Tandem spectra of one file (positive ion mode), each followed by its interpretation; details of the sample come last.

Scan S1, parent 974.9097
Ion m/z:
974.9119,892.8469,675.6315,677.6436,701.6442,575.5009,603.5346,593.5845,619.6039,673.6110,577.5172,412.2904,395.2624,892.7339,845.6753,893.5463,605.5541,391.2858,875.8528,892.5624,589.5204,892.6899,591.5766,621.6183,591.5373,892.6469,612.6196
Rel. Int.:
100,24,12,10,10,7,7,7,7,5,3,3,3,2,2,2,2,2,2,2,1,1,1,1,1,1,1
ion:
precursor,C60H110NO3+ (C2H10O3 lost),C44H83O4+,C44H85O4+,C46H85O4+,C37H67O4+,C39H71O4+,C39H77O3+,C41H79O3+,C44H81O4+,C37H69O4+,-,-,-,-,-,-,-,C61H111O2+ (CH9NO4 lost),-,C38H69O4+,-,-,C41H81O3+,C38H71O4+,-,-
Assignment: The ion is C62H120NO6+. Retention time: 686 s.

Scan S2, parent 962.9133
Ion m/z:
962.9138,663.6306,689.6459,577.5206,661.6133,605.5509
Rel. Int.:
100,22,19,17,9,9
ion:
precursor,C43H83O4+,C45H85O4+,C37H69O4+,C43H81O4+,C39H73O4+
Assignment: [M+NH4]+ of TG 58:1, C61H116O6 (rule-based lipid annotation). Retention time: 691 s.

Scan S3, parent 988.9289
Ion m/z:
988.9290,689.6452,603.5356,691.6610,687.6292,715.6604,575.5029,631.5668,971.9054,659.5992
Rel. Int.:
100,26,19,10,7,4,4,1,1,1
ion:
precursor,C45H85O4+,C39H71O4+,C45H87O4+,C45H83O4+,C47H87O4+,C37H67O4+,C41H75O4+,C63H119O6+ (NH3 lost),C43H79O4+
Assignment: [M+NH4]+ of TG 60:2, C63H118O6 (rule-based lipid annotation). Retention time: 693 s.

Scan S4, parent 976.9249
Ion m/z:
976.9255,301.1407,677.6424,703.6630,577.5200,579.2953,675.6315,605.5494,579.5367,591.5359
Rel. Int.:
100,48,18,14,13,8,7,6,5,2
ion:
precursor,-,C44H85O4+,C46H87O4+,C37H69O4+,-,C44H83O4+,C39H73O4+,C37H71O4+,C38H71O4+
Assignment: [M+NH4]+ of TG 59:1, C62H118O6 (rule-based lipid annotation). Retention time: 699 s.

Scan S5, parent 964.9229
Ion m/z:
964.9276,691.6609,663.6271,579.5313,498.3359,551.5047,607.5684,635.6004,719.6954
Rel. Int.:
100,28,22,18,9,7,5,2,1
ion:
precursor,C45H87O4+,C43H83O4+,C37H71O4+,-,C35H67O4+,C39H75O4+,C41H79O4+,-
Assignment: The ion is C61H122NO6+. Class: Glycerolipids. Retention time: 705 s.

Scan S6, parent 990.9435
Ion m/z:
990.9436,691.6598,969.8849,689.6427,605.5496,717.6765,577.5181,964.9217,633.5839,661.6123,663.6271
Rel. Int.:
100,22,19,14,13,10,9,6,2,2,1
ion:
precursor,C45H87O4+,-,C45H85O4+,C39H73O4+,C47H89O4+,C37H69O4+,C61H122NO6+ (C2H2 lost),C41H77O4+,C43H81O4+,C43H83O4+
Assignment: The ion is C63H124NO6+. Class: Glycerolipids. Retention time: 706 s.

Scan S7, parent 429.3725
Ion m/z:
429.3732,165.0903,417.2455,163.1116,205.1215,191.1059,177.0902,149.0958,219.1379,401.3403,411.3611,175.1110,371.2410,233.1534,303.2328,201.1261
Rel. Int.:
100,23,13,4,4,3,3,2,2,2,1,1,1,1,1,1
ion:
precursor,C10H13O2+,-,C11H15O+,C13H17O2+,C12H15O2+,C11H13O2+,C10H13O+,C14H19O2+,C27H45O2+ (C2H4 lost),C29H47O+ (H2O lost),C12H15O+,-,C15H21O2+,C20H31O2+,C14H17O+
Assignment: The ion is C29H49O2+. Retention time: 714 s.
Structure candidates for C29H48O2 [M+H]+, most likely first: 0.26 Cc1c(C)c2c(c(C)c1O)CCC(C)(C=CCC(C)CCCC(C)CCCC(C)C)O2 | 0.74 not listed

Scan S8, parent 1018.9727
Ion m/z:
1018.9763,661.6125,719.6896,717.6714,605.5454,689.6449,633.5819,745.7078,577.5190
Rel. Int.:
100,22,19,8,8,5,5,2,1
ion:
precursor,C43H81O4+,C47H91O4+,C47H89O4+,C39H73O4+,C45H85O4+,C41H77O4+,C49H93O4+,C37H69O4+
Assignment: triacylglycerol; TG 62:1; C65H124O6; [M+NH4]+. Retention time: 723 s.

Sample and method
Run type: pooled QC
Method: QTOF positive mode
Project: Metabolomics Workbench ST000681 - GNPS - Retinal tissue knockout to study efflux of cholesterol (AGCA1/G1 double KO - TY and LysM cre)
